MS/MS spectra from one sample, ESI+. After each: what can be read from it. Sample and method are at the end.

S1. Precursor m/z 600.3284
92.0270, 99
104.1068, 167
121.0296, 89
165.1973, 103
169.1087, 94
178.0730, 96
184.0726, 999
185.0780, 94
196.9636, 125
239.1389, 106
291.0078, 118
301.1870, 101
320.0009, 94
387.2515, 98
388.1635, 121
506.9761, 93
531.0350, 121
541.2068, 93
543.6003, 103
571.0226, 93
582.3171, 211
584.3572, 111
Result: The ion is C30H51NO9P+. Likely class: Glycerophospholipids. Elutes at 310 s.
Assigned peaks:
- m/z 104.1068 C5H14NO+
- m/z 388.1635 C18H29O7P+•
- m/z 582.3171 C30H49NO8P+ (H2O lost)

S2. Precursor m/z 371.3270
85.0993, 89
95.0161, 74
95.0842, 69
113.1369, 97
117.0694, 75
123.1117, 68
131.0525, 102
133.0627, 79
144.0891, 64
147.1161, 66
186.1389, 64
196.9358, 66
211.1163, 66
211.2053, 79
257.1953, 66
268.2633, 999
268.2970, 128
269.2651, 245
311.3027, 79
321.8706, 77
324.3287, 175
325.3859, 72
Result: The ion is C21H43N2O3+. Elutes at 367 s.
Assigned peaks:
- m/z 117.0694 C9H9+
- m/z 147.1161 C11H15+
- m/z 211.2053 C14H27O+
- m/z 268.2633 C17H34NO+

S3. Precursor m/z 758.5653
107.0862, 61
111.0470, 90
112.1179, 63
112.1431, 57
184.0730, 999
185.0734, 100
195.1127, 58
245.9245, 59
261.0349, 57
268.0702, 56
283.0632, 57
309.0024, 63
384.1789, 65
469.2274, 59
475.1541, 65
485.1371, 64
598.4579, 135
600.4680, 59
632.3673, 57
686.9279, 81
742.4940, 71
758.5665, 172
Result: Level 3: PC 34:2 | C42H80NO8P | [M+H]+. Elutes at 515 s.
Assigned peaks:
- m/z 107.0862 C8H11+
- m/z 598.4579 C34H65NO5P+
- m/z 758.5665 C42H81NO8P+ (precursor)

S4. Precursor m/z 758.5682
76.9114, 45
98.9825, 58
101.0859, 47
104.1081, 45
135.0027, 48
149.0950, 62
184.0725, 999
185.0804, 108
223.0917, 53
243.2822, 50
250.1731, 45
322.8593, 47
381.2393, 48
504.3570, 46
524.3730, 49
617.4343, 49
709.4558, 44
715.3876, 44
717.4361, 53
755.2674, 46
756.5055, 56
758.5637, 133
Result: Level 3: PC 34:2 | C42H80NO8P | [M+H]+. Elutes at 524 s.
Assigned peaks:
- m/z 185.0804 C9H13O4+
- m/z 381.2393 C18H38O6P+
- m/z 524.3730 C26H55NO7P+
- m/z 758.5637 C42H81NO8P+ (precursor)

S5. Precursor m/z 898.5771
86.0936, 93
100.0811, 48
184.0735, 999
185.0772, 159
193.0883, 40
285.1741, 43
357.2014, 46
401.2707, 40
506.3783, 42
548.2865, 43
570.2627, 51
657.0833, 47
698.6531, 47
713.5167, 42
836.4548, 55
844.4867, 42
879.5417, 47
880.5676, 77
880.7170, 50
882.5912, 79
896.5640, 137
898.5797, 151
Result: The ion is C48H85NO12P+. Likely class: Glycerophospholipids. Elutes at 527 s.
Assigned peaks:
- m/z 357.2014 C15H34O7P+
- m/z 506.3783 C30H53NO3P+
- m/z 548.2865 C29H42NO9+
- m/z 880.5676 C48H83NO11P+ (H2O lost)
- m/z 898.5797 C48H85NO12P+ (precursor)

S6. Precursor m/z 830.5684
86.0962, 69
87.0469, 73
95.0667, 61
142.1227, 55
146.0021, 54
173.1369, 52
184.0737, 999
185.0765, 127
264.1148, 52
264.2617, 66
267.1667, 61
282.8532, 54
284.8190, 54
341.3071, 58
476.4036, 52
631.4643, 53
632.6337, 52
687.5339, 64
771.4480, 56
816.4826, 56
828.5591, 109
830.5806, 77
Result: Level 3: PC 40:8 | C48H80NO8P | [M+H]+. Elutes at 563 s.
Assigned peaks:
- m/z 86.0962 C5H12N+
- m/z 142.1227 C8H16NO+

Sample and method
Species: Mus musculus
Instrument: maXis
Study design: Metabolomes of organs from germ-free and specific pathogen free female mice were profiled to see how the microbiota shapes the chemistry of many body sites. Tissues were extracted with ethanol-water or methanol-water, with blanks and pooled mixes included.
Run details: extract: ethanol-water (9:1); health: healthy; sex: female; method: extraction ethanol-water (9:1); C18 positive ESI; genotype: specific pathogen free
Dataset: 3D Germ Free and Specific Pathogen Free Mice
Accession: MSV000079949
